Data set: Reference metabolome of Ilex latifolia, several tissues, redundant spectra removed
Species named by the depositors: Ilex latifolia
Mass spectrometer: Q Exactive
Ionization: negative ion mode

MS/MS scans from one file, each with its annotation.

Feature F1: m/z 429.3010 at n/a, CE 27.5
strong (>30%): 429.303 [C27H41O4- precursor] 367.300 [C26H39O-]
medium (5-30%): 385.313 368.304 365.284 59.014 [C2H3O2-]
Assignment: C27H41O4-; most likely C27H42O4 as [M-H]-. No structure assigned. Likely class: Steroids and steroid derivatives.

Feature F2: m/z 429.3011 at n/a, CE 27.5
strong (>30%): 429.301 [C27H41O4- precursor] 357.280 [C24H37O2-]
medium (5-30%): 385.312 [C26H41O2-] 369.280 341.249 [C23H33O2-]
weak (<5%): 358.283 339.233 293.212 115.921 59.014 [C2H3O2-]
Assignment: The ion is C27H41O4-.

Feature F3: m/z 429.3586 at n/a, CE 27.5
strong (>30%): 429.358 [C25H49O5- precursor]
medium (5-30%): 411.348 285.208 [C16H29O4-] 269.212 [C16H29O3-] 255.197 [C15H27O3-] 59.014 [C2H3O2-]
weak (<5%): 409.332 299.223 [C17H31O4-] 283.227 171.139 [C10H19O2-]
Assignment: C25H49O5-; most likely C25H50O5 as [M-H]-. No structure assigned. Likely class: Fatty Acyls.

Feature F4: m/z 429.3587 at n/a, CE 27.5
strong (>30%): 429.358 [C25H49O5- precursor]
medium (5-30%): 411.348 [C25H47O4-] 299.223 [C17H31O4-] 269.212 [C16H29O3-]
weak (<5%): 393.340 283.227 255.197 [C15H27O3-] 157.124 [C9H17O2-] 141.129 [C9H17O-] 59.014 [C2H3O2-]
Assignment: C25H49O5-; most likely C25H50O5 as [M-H]-. No structure assigned. Likely class: Fatty Acyls.

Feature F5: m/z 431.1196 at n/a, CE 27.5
strong (>30%): 137.025 [C7H5O3-]
medium (5-30%): 431.119 [C18H23O12- precursor]
weak (<5%): 138.028
Assignment: C18H23O12-; most likely C18H24O12 as [M-H]-. No structure assigned. Likely class: Organooxygen compounds.

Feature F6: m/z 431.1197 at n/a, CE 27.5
strong (>30%): 137.025 [C7H5O3-]
medium (5-30%): 431.120 [C18H23O12- precursor]
weak (<5%): 138.028
Assignment: C18H23O12-; most likely C18H24O12 as [M-H]-. No structure assigned. Likely class: Organooxygen compounds.

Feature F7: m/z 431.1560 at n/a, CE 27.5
strong (>30%): 293.088 233.067 [C9H13O7-] 137.061 [C8H9O2-] 137.025 125.025 [C6H5O3-] 89.025 [C3H5O3-] 71.014 [C3H3O2-] 59.014 [C2H3O2-]
medium (5-30%): 101.025 [C4H5O3-] 99.009 [C4H3O3-]
Assignment: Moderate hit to osmanthuside H, OCC1(O)COC(OCC2OC(OCCc3ccc(O)cc3)C(O)C(O)C2O)C1O; C19H28O11 as [M-H]-. The formula is firmer than the structure. (Organic oxygen compounds > Organooxygen compounds)

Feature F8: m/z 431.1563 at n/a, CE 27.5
strong (>30%): 431.155 [C19H27O11- precursor] 149.046 [C5H9O5-] 101.024 [C4H5O3-] 99.009 [C4H3O3-] 89.025 [C3H5O3-] 71.014 [C3H3O2-] 59.014 [C2H3O2-]
medium (5-30%): 191.056 [C7H11O6-] 131.035 [C5H7O4-] 73.030 [C3H5O2-]
Assignment: [M-H]-, C19H28O11, OCC1(O)COC(OCC2OC(OCCc3ccc(O)cc3)C(O)C(O)C2O)C1O, osmanthuside H [level 2] Ambiguous: Darendoside A (OCC1OC(OCCc2ccc(O)cc2)C(OC2OCC(O)(CO)C2O)C(O)C1O) fits too. Belongs to Organic oxygen compounds / Organooxygen compounds.

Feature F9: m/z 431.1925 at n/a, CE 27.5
strong (>30%): 431.192 [C20H31O10- precursor] 251.129 [C14H19O4-] 89.025 [C3H5O3-] 59.014 [C2H3O2-]
medium (5-30%): 207.139 [C13H19O2-] 119.035 [C4H7O4-] 113.025 [C5H5O3-] 101.025 [C4H5O3-] 99.045 [C5H7O2-] 71.014 [C3H3O2-]
Assignment: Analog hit: 12:4+3O fatty acyl hexoside | O=C(O)CC1CCC(=O)C1CC=CCCOC1OC(CO)C(O)C(O)C1O | [M-H]- | delta +44.0262 | +C2H4O. So [M-H]- of C20H32O10. Treat the relationship as a lead only.

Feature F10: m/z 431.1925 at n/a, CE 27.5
strong (>30%): 431.193 [C20H31O10- precursor] 251.129 [C14H19O4-] 59.014 [C2H3O2-]
medium (5-30%): 252.132 207.139 [C13H19O2-] 113.025 [C5H5O3-] 101.025 [C4H5O3-] 99.045 [C5H7O2-] 89.025 [C3H5O3-] 71.014 [C3H3O2-]
Assignment: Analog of 12:4+3O fatty acyl hexoside (O=C(O)CC1CCC(=O)C1CC=CCCOC1OC(CO)C(O)C(O)C1O); mass difference +44.0262, +C2H4O. That gives C20H32O10 ([M-H]-). The scaffold is a hypothesis.

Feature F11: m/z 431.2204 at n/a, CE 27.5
strong (>30%): 152.996 [C3H6O5P-] 78.959 [O3P-]
medium (5-30%): 431.221 [C21H36O7P- precursor] 96.970 [H2O4P-]
weak (<5%): 171.006 [C3H8O6P-]
Assignment: Lipid LPA 18:3 (C21H37O7P, [M-H]-); chains and positions are not fixed.

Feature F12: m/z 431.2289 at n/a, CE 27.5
strong (>30%): 59.014 [C2H3O2-]
medium (5-30%): 209.155 [C13H21O2-] 161.046 [C6H9O5-] 153.092 113.025 [C5H5O3-] 101.025 [C4H5O3-] 89.025 [C3H5O3-] 83.014 [C4H3O2-] 73.030 [C3H5O2-] 71.014 [C3H3O2-]
Assignment: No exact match. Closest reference: a known compound, CC(O)C=CC1C(C)C(OC2OC(CO)C(O)C(O)C2O)C(O)CC1(C)C ([M+CH3COO]- 449.2392), shifted by -18.0106 (-H2O). Ion formula C21H35O9-. The scaffold is a hypothesis.

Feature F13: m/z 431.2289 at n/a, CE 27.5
strong (>30%): 59.014 [C2H3O2-]
medium (5-30%): 371.208 [C19H31O7-] 161.046 [C6H9O5-] 113.025 [C5H5O3-] 101.025 [C4H5O3-] 89.025 [C3H5O3-] 71.014 [C3H3O2-]
weak (<5%): 85.030 [C4H5O2-]
Assignment: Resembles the [M+HCOO]- spectrum of 3,5,5-Trimethyl-4-[3-(beta-D-glucopyranosyloxy)butyl]-2-cyclohexene-1-one (CC1=CC(=O)CC(C)(C)C1CCC(C)OC1OC(CO)C(O)C(O)C1O, m/z 417.2130); the precursor differs by +CH2. So [M+HCOO]- of C20H34O7. Most simply one more CH2 (methylated form or homolog), position undetermined.

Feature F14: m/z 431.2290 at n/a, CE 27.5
strong (>30%): 59.014 [C2H3O2-]
medium (5-30%): 227.165 161.046 [C6H9O5-] 113.025 [C5H5O3-] 101.025 [C4H5O3-] 85.030 [C4H5O2-] 71.014 [C3H3O2-]
weak (<5%): 389.219 89.024 [C3H5O3-] 73.030 [C3H5O2-]
Assignment: Level 3: related to the [M+HCOO]- ion of 3,5,5-Trimethyl-4-[3-(beta-D-glucopyranosyloxy)butyl]-2-cyclohexene-1-one, CC1=CC(=O)CC(C)(C)C1CCC(C)OC1OC(CO)C(O)C(O)C1O, with +CH2 (+14.0157 Da). Likely C20H34O7, observed as [M+HCOO]-. Probably one more CH2 (methylated form or homolog); the site is not known. The link is tentative.

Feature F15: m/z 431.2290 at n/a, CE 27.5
strong (>30%): 59.014 [C2H3O2-]
medium (5-30%): 431.233 [C21H35O9- precursor] 371.207 [C19H31O7-] 161.046 [C6H9O5-] 113.025 [C5H5O3-] 101.025 [C4H5O3-] 89.025 [C3H5O3-] 85.030 [C4H5O2-] 73.030 [C3H5O2-] 71.014 [C3H3O2-]
Assignment: The ion is C21H35O9-.

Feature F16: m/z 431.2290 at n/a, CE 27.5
strong (>30%): 59.014 [C2H3O2-]
medium (5-30%): 251.129 [C14H19O4-] 119.035 [C4H7O4-] 113.025 [C5H5O3-] 101.025 [C4H5O3-] 89.025 [C3H5O3-] 71.014 [C3H3O2-]
weak (<5%): 207.139
Assignment: The ion is C21H35O9-.

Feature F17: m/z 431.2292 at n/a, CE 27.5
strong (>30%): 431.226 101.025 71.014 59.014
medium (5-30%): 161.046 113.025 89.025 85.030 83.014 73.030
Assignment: No annotation.

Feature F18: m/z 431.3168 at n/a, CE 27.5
strong (>30%): 431.317 [C27H43O4- precursor]
medium (5-30%): 371.296 [C25H39O2-] 359.296 [C24H39O2-] 71.050 [C4H7O-] 71.014 [C3H3O2-]
weak (<5%): 403.286 [C25H39O4-] 387.329 [C26H43O2-] 360.299 357.280 291.233 [C19H31O2-]
Assignment: The ion is C27H43O4-.

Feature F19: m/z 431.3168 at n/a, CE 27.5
strong (>30%): 431.319 [C27H43O4- precursor]
medium (5-30%): 385.311 [C26H41O2-]
weak (<5%): 411.291 387.329 387.292 [C25H39O3-] 383.296 [C26H39O2-] 369.281 [C25H37O2-] 367.266 [C25H35O2-] 61.988 59.014 [C2H3O2-]
Assignment: The ion is C27H43O4-. Likely class: Steroids and steroid derivatives.

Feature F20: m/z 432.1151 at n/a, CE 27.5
strong (>30%): 138.056 [C7H8NO2-] 138.020 [C6H4NO3-]
medium (5-30%): 123.033 108.022 [C6H4O2-•] 89.024 [C3H5O3-] 71.014 [C3H3O2-] 59.014 [C2H3O2-]
weak (<5%): 139.023
Assignment: C17H22NO12-; most likely C17H23NO12 as [M-H]-. No structure assigned.
Structure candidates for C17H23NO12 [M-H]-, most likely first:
0.46 O=[N+]([O-])c1ccc(OC2OC(COC3OCC(O)C(O)C3O)C(O)C(O)C2O)cc1
0.08 O=[N+]([O-])c1ccc(OC2OC(COC3OC(CO)C(O)C3O)C(O)C(O)C2O)cc1
0.04 O=[N+]([O-])c1ccc(OC2OC(COC3OCC(O)(CO)C3O)C(O)C(O)C2O)cc1 (in silico)
0.42 none of these
